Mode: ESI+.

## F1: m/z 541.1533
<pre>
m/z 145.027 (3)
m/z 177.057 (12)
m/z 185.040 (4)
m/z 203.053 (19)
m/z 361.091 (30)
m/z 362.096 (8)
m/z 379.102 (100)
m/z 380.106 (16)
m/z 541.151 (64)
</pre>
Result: [M+Na]+, C22H30O14, COc1cc(C=CC(=O)OC2C(O)C(CO)OC2(CO)OC2OC(CO)C(O)C(O)C2O)ccc1O, Sibiricose A5 [level 2] Stereochemistry is not determined. RT = 3.3 min.
Peak formulas, by exact mass: 541.151 C22H30NaO14+ (precursor) | 379.102 C16H20NaO9+ | 361.091 C16H18NaO8+ | 203.053 C6H12NaO6+

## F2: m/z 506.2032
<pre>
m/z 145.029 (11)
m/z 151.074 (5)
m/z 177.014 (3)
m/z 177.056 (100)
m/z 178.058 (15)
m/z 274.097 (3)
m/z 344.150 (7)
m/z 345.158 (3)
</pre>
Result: Composition C25H32NO10+; not identified further. RT = 3.9 min.
Peak formulas, by exact mass: 344.150 C19H22NO5+ | 177.056 C10H9O3+ | 145.029 C9H5O2+

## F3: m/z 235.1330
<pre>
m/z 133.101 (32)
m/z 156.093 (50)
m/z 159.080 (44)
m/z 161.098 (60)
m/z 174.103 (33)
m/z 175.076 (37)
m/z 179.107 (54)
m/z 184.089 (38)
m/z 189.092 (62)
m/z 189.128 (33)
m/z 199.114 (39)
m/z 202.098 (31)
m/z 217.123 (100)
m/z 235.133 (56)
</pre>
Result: Composition C14H19O3+; not identified further. RT = 4.2 min.
Possible structures for C14H18O3 [M+H]+ (probability): Cc1c(O)c2c(c(C)c1CCO)C(=O)C(C)C2, p=0.15 | Cc1cc2c(c(C)c1CCO)C(=O)C(C)(O)C2, p=0.14 | pterosin P, Cc1c(CCO)c(CO)cc2c1C(=O)C(C)C2, p=0.12 | Pterosin G, Cc1cc2c(c(C)c1CCO)C(=O)C(CO)C2, p=0.04 | none of these, p=0.55
Peak formulas, by exact mass: 235.133 C14H19O3+ (precursor) | 217.123 C14H17O2+ loss of H2O | 189.128 C13H17O+ loss of CH2O2 | 189.092 C12H13O2+ loss of C2H6O | 184.089 C13H12O+• | 179.107 C11H15O2+ loss of C3H4O | 175.076 C11H11O2+ loss of C3H8O | 161.098 C11H13O+ loss of C3H6O2 | 156.093 C12H12+• | 133.101 C10H13+

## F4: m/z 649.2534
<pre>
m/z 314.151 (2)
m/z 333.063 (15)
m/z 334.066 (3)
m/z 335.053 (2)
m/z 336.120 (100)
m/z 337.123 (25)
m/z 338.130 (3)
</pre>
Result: Composition C36H38N2NaO8+; not identified further. RT = 4.4 min.
Peak formulas, by exact mass: 333.063 C16H13O8+

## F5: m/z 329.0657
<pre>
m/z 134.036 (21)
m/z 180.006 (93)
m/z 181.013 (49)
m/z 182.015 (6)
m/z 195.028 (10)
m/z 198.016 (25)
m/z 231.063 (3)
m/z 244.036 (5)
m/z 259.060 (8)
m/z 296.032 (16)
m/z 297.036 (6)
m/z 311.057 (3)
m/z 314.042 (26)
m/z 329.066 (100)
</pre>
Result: Ion C17H13O7+, likely [M+H]+ of C17H12O7; structure open. Likely class: Isoflavonoids. RT = 4.7 min.
Possible structures for C17H12O7 [M+H]+ (probability): COc1c2c(cc3occ(-c4ccc(O)cc4O)c(=O)c13)OCO2 (in silico), p=0.15 | 5,3'-Dihydroxy-2'-methoxy-6,7-methylenedioxyisoflavone, COc1c(O)cccc1-c1coc2cc3c(c(O)c2c1=O)OCO3, p=0.04 | none of these, p=0.81
Peak formulas, by exact mass: 329.066 C17H13O7+ (precursor) | 134.036 C8H6O2+•

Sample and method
Source given for the study: food metagenome
Mass spectrometer: maXis
Study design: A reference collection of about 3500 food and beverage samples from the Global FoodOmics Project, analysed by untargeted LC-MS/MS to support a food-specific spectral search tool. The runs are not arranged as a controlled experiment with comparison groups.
Material: food and beverage
Extract: ethanol
Method: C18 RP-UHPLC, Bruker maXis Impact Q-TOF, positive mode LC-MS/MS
Title: Global Foodomics dataset 3500
MassIVE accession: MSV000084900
